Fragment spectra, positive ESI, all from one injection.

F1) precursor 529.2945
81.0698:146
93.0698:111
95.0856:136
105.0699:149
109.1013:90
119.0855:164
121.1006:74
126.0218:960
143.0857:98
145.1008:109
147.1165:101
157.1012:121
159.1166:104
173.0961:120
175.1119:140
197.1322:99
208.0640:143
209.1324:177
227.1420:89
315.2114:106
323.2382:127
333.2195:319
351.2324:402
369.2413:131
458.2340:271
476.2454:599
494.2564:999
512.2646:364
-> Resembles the [M+NH4]+ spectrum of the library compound (CC(CCC(=O)O)C1CCC2C3C(O)CC4CC(NCCS(=O)(=O)O)CCC4(C)C3CC(O)C12C, m/z 533.3255); the precursor differs by -H4. So [M+NH4]+ of C26H41NO7S. The link is tentative. Eluted at 318 s.
Assigned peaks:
- 81.0698 C6H9+
- 93.0698 C7H9+
- 95.0856 C7H11+
- 105.0699 C8H9+
- 109.1013 C8H13+
- 119.0855 C9H11+
- 121.1006 C9H13+
- 126.0218 C2H8NO3S+
- 143.0857 C11H11+
- 145.1008 C11H13+
- 147.1165 C11H15+
- 157.1012 C12H13+
- 159.1166 C12H15+
- 227.1420 C16H19O+
- 315.2114 C24H27+
- 333.2195 C16H33N2O3S+
- 351.2324 C24H31O2+
- 458.2340 C26H36NO4S+ loss of H9NO3
- 476.2454 C26H38NO5S+ loss of 2 H2O + NH3
- 494.2564 C26H40NO6S+ loss of H2O + NH3

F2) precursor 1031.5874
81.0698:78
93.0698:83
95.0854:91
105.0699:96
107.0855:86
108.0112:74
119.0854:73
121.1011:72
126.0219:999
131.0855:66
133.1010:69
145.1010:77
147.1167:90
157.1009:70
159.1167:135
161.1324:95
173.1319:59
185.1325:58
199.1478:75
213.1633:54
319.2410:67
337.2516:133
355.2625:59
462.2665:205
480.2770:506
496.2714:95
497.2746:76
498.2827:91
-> Ion formula C52H91N2O14S2+; adduct and structure open. Class: Steroids and steroid derivatives. Eluted at 318 s.
Ranked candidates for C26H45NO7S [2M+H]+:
- 30% taurohyocholic acid, CC(CCC(=O)NCCS(=O)(=O)O)C1CCC2C3C(O)C(O)C4CC(O)CCC4(C)C3CCC12C
- 70% none of these
Assigned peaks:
- 81.0698 C6H9+
- 93.0698 C7H9+
- 95.0854 C7H11+
- 105.0699 C8H9+
- 107.0855 C8H11+
- 108.0112 C2H6NO2S+
- 119.0854 C9H11+
- 121.1011 C9H13+
- 126.0219 C2H8NO3S+
- 131.0855 C10H11+
- 133.1010 C10H13+
- 145.1010 C11H13+
- 147.1167 C11H15+
- 157.1009 C12H13+
- 159.1167 C12H15+
- 161.1324 C12H17+
- 173.1319 C13H17+
- 185.1325 C14H17+
- 199.1478 C15H19+
- 213.1633 C16H21+
- 355.2625 C24H35O2+
- 462.2665 C26H40NO4S+
- 480.2770 C26H42NO5S+

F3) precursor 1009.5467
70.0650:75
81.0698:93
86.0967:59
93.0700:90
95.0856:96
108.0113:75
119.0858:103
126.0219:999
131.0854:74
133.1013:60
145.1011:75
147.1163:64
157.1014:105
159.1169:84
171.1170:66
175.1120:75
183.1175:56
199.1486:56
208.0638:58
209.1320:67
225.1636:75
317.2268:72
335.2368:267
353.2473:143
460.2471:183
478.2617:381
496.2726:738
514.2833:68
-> Ion formula C52H85N2O13S2+; adduct and structure open. This ion alone may not settle the call. Eluted at 319 s.
Assigned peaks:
- 70.0650 C4H8N+
- 81.0698 C6H9+
- 86.0967 C5H12N+
- 93.0700 C7H9+
- 95.0856 C7H11+
- 108.0113 C2H6NO2S+
- 119.0858 C9H11+
- 126.0219 C2H8NO3S+
- 131.0854 C10H11+
- 133.1013 C10H13+
- 145.1011 C11H13+
- 147.1163 C11H15+
- 157.1014 C12H13+
- 159.1169 C12H15+
- 171.1170 C13H15+
- 175.1120 C12H15O+
- 183.1175 C14H15+
- 199.1486 C15H19+
- 208.0638 C7H14NO4S+
- 225.1636 C17H21+
- 317.2268 C24H29+
- 460.2471 C29H34NO4+
- 478.2617 C26H40NO5S+
- 496.2726 C26H42NO6S+
- 514.2833 C26H44NO7S+

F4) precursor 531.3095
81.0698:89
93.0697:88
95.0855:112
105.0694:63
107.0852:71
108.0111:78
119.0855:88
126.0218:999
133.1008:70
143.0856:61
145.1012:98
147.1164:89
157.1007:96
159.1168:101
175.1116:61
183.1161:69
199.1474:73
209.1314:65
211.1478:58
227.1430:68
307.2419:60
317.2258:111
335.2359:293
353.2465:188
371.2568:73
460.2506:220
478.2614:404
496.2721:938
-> Ion C26H47N2O7S+, likely [M+NH4]+ of C26H43NO7S; structure open. Class: Steroids and steroid derivatives. Eluted at 320 s.
Ranked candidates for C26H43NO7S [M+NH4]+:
- 17% 7-oxo-taurodeoxycholate, CC(CCC(=O)NCCS(=O)(=O)O)C1CCC2C3C(=O)CC4CC(O)CCC4(C)C3CC(O)C12C
- 9% CC(CCC(=O)NCCS(=O)(=O)O)C1CCC2C3C(=O)C(O)C4CC(O)CCC4(C)C3CCC12C (in silico)
- 74% none of these
Assigned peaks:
- 81.0698 C6H9+
- 93.0697 C7H9+
- 95.0855 C7H11+
- 105.0694 C8H9+
- 107.0852 C8H11+
- 108.0111 C2H6NO2S+
- 119.0855 C9H11+
- 126.0218 C2H8NO3S+
- 133.1008 C10H13+
- 143.0856 C11H11+
- 145.1012 C11H13+
- 147.1164 C11H15+
- 157.1007 C12H13+
- 159.1168 C12H15+
- 175.1116 C12H15O+
- 183.1161 C14H15+
- 199.1474 C15H19+
- 211.1478 C16H19+
- 227.1430 C16H19O+
- 371.2568 C24H35O3+
- 460.2506 C26H38NO4S+ loss of H9NO3
- 478.2614 C26H40NO5S+ loss of 2 H2O + NH3
- 496.2721 C26H42NO6S+ loss of H2O + NH3

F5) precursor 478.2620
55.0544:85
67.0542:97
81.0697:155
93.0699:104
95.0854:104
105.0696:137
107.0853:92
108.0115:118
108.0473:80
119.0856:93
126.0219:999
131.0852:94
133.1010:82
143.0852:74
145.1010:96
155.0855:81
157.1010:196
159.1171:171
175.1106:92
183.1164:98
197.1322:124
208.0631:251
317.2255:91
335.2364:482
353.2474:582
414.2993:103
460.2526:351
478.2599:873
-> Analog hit: taurohyocholic acid | CC(CCC(=O)NCCS(=O)(=O)O)C1CCC2C3C(O)C(O)C4CC(O)CCC4(C)C3CCC12C | [M+H-2H2O]+ | delta -2.0157 | -H2. Ion formula C26H40NO5S+. Treat the relationship as a lead only. Possibly an in-source product of F3. Eluted at 320 s.
Assigned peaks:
- 81.0697 C6H9+
- 93.0699 C7H9+
- 95.0854 C7H11+
- 105.0696 C8H9+
- 107.0853 C8H11+
- 108.0115 C2H6NO2S+
- 119.0856 C9H11+
- 126.0219 C2H8NO3S+
- 131.0852 C10H11+
- 133.1010 C10H13+
- 143.0852 C11H11+
- 145.1010 C11H13+
- 155.0855 C12H11+
- 157.1010 C12H13+
- 159.1171 C12H15+
- 175.1106 C12H15O+
- 183.1164 C14H15+
- 197.1322 C15H17+
- 208.0631 C7H14NO4S+
- 317.2255 C24H29+
- 335.2364 C24H31O+
- 353.2474 C24H33O2+
- 460.2526 C26H38NO4S+ loss of H2O
- 478.2599 precursor

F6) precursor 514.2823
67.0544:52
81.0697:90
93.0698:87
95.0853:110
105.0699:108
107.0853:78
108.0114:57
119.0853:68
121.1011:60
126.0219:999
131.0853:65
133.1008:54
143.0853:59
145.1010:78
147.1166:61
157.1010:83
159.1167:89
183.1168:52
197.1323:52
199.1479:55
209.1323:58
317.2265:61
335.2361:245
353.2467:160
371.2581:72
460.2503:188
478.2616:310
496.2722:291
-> Ion formula C26H44NO7S+; adduct and structure open. Class: Steroids and steroid derivatives. Eluted at 321 s.
Assigned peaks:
- 67.0544 C5H7+
- 81.0697 C6H9+
- 93.0698 C7H9+
- 95.0853 C7H11+
- 105.0699 C8H9+
- 107.0853 C8H11+
- 108.0114 C2H6NO2S+
- 119.0853 C9H11+
- 121.1011 C9H13+
- 126.0219 C2H8NO3S+
- 131.0853 C10H11+
- 133.1008 C10H13+
- 143.0853 C11H11+
- 145.1010 C11H13+
- 147.1166 C11H15+
- 157.1010 C12H13+
- 159.1167 C12H15+
- 183.1168 C14H15+
- 197.1323 C15H17+
- 199.1479 C15H19+
- 209.1323 C16H17+
- 317.2265 C24H29+
- 335.2361 C24H31O+
- 353.2467 C24H33O2+
- 371.2581 C24H35O3+
- 460.2503 C26H38NO4S+ loss of 3 H2O
- 478.2616 C26H40NO5S+ loss of 2 H2O
- 496.2722 C26H42NO6S+ loss of H2O

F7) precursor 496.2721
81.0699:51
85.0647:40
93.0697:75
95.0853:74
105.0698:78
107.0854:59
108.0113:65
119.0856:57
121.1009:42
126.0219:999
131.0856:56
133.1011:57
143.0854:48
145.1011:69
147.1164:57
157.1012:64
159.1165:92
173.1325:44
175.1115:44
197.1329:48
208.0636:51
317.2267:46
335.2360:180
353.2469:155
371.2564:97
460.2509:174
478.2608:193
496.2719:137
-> Ion formula C26H42NO6S+; adduct and structure open. May be an in-source fragment. Eluted at 321 s.
Assigned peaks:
- 81.0699 C6H9+
- 93.0697 C7H9+
- 95.0853 C7H11+
- 105.0698 C8H9+
- 107.0854 C8H11+
- 108.0113 C2H6NO2S+
- 119.0856 C9H11+
- 121.1009 C9H13+
- 126.0219 C2H8NO3S+
- 131.0856 C10H11+
- 133.1011 C10H13+
- 143.0854 C11H11+
- 145.1011 C11H13+
- 147.1164 C11H15+
- 157.1012 C12H13+
- 159.1165 C12H15+
- 173.1325 C13H17+
- 175.1115 C12H15O+
- 197.1329 C15H17+
- 208.0636 C7H14NO4S+
- 317.2267 C24H29+
- 335.2360 C24H31O+
- 353.2469 C24H33O2+
- 371.2564 C24H35O3+
- 460.2509 C26H38NO4S+ loss of 2 H2O
- 478.2608 C26H40NO5S+ loss of H2O
- 496.2719 precursor

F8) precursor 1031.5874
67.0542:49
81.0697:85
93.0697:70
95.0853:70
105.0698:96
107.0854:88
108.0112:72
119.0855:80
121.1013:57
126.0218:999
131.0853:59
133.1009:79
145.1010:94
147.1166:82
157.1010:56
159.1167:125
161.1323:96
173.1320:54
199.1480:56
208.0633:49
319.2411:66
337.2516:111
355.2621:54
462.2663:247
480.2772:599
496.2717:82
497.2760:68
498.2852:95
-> Ion formula C52H91N2O14S2+; adduct and structure open. Class: Steroids and steroid derivatives. Eluted at 321 s.
Ranked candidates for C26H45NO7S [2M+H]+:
- 30% taurohyocholic acid, CC(CCC(=O)NCCS(=O)(=O)O)C1CCC2C3C(O)C(O)C4CC(O)CCC4(C)C3CCC12C
- 70% none of these
Assigned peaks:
- 67.0542 C5H7+
- 81.0697 C6H9+
- 93.0697 C7H9+
- 95.0853 C7H11+
- 105.0698 C8H9+
- 107.0854 C8H11+
- 108.0112 C2H6NO2S+
- 119.0855 C9H11+
- 121.1013 C9H13+
- 126.0218 C2H8NO3S+
- 131.0853 C10H11+
- 133.1009 C10H13+
- 145.1010 C11H13+
- 147.1166 C11H15+
- 157.1010 C12H13+
- 159.1167 C12H15+
- 161.1323 C12H17+
- 173.1320 C13H17+
- 199.1480 C15H19+
- 208.0633 C7H14NO4S+
- 355.2621 C24H35O2+
- 462.2663 C26H40NO4S+
- 480.2772 C26H42NO5S+
- 496.2717 C26H42NO6S+

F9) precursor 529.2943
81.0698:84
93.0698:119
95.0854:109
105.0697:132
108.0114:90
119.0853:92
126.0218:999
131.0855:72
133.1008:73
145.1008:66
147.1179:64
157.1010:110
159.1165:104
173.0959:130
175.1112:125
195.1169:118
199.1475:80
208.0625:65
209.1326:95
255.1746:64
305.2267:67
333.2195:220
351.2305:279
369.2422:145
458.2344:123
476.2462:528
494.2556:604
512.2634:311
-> Ion C26H45N2O7S+, likely [M+NH4]+ of C26H41NO7S; structure open. Class: Steroids and steroid derivatives. Eluted at 322 s.
Assigned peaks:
- 81.0698 C6H9+
- 93.0698 C7H9+
- 95.0854 C7H11+
- 105.0697 C8H9+
- 108.0114 C2H6NO2S+
- 119.0853 C9H11+
- 126.0218 C2H8NO3S+
- 131.0855 C10H11+
- 133.1008 C10H13+
- 145.1008 C11H13+
- 157.1010 C12H13+
- 159.1165 C12H15+
- 173.0959 C12H13O+
- 175.1112 C12H15O+
- 199.1475 C15H19+
- 255.1746 C18H23O+
- 305.2267 C23H29+
- 333.2195 C16H33N2O3S+
- 458.2344 C26H36NO4S+ loss of H9NO3
- 476.2462 C26H38NO5S+ loss of 2 H2O + NH3
- 494.2556 C26H40NO6S+ loss of H2O + NH3

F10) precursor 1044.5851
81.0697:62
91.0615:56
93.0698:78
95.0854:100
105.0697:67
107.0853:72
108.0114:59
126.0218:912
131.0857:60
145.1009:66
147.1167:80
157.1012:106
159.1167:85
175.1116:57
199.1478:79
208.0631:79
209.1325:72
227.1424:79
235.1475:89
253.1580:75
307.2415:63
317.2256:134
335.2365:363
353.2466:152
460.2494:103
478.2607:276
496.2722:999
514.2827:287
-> Ion C52H90N3O14S2+, likely [2M+NH4]+ of C26H43NO7S; structure open. Class: Steroids and steroid derivatives. This ion alone may not settle the call. Eluted at 323 s.
Assigned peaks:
- 81.0697 C6H9+
- 93.0698 C7H9+
- 95.0854 C7H11+
- 105.0697 C8H9+
- 107.0853 C8H11+
- 108.0114 C2H6NO2S+
- 126.0218 C2H8NO3S+
- 131.0857 C10H11+
- 145.1009 C11H13+
- 147.1167 C11H15+
- 157.1012 C12H13+
- 159.1167 C12H15+
- 175.1116 C12H15O+
- 199.1478 C15H19+
- 208.0631 C7H14NO4S+
- 227.1424 C16H19O+
- 496.2722 C26H42NO6S+
- 514.2827 C26H44NO7S+

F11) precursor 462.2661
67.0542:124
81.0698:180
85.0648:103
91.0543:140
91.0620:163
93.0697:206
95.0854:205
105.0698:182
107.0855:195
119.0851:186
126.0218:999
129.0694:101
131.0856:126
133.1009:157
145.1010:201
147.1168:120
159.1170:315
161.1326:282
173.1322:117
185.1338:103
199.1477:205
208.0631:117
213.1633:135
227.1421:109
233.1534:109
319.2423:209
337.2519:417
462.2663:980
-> Level 3: related to the [M+H-2H2O]+ ion of (((7a,12b)-7,12-dihydroxy-24-oxocholan-24-yl)amino)ethanesulfonic acid, CC(CCC(=O)NCCS(=O)(=O)O)C1CCC2C3C(O)CC4CCCCC4(C)C3CC(O)C12C, with -H2 (-2.0157 Da). That gives C26H40NO4S+. The scaffold is a hypothesis. May be an in-source fragment of F8. Eluted at 323 s.
Assigned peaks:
- 67.0542 C5H7+
- 81.0698 C6H9+
- 85.0648 C5H9O+
- 91.0543 C7H7+
- 93.0697 C7H9+
- 95.0854 C7H11+
- 105.0698 C8H9+
- 107.0855 C8H11+
- 119.0851 C9H11+
- 126.0218 C2H8NO3S+
- 129.0694 C10H9+
- 131.0856 C10H11+
- 133.1009 C10H13+
- 145.1010 C11H13+
- 147.1168 C11H15+
- 159.1170 C12H15+
- 161.1326 C12H17+
- 173.1322 C13H17+
- 199.1477 C15H19+
- 208.0631 C7H14NO4S+
- 213.1633 C16H21+
- 227.1421 C16H19O+
- 319.2423 C24H31+
- 337.2519 C24H33O+
- 462.2663 precursor

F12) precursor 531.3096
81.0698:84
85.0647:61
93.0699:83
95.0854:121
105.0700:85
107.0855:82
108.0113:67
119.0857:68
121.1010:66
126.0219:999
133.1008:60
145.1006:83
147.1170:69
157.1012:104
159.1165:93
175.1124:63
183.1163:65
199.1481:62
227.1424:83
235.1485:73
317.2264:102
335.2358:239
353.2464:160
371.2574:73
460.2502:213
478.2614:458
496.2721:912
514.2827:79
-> Level 3: related to the [M+NH4]+ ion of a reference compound, CC(CCC(=O)O)C1CCC2C3C(O)CC4CC(NCCS(=O)(=O)O)CCC4(C)C3CC(O)C12C, with -H2 (-2.0157 Da). That gives C26H43NO7S ([M+NH4]+). Likely change: two fewer hydrogens (one more ring or double bond). The formula is firmer than the structure. Eluted at 324 s.
Assigned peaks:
- 81.0698 C6H9+
- 93.0699 C7H9+
- 95.0854 C7H11+
- 105.0700 C8H9+
- 107.0855 C8H11+
- 108.0113 C2H6NO2S+
- 119.0857 C9H11+
- 121.1010 C9H13+
- 126.0219 C2H8NO3S+
- 133.1008 C10H13+
- 145.1006 C11H13+
- 147.1170 C11H15+
- 157.1012 C12H13+
- 159.1165 C12H15+
- 183.1163 C14H15+
- 199.1481 C15H19+
- 227.1424 C16H19O+
- 235.1485 C18H19+
- 460.2502 C26H38NO4S+ loss of H9NO3
- 478.2614 C26H40NO5S+ loss of 2 H2O + NH3
- 496.2721 C26H42NO6S+ loss of H2O + NH3
- 514.2827 C26H44NO7S+ loss of NH3

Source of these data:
Organism: Mus musculus
Mass spectrometer: Q Exactive
Genotype: wild type
Material: gallbladder
Extract: 70% methanol
Dataset: BAAT knockout mouse metabolome
MassIVE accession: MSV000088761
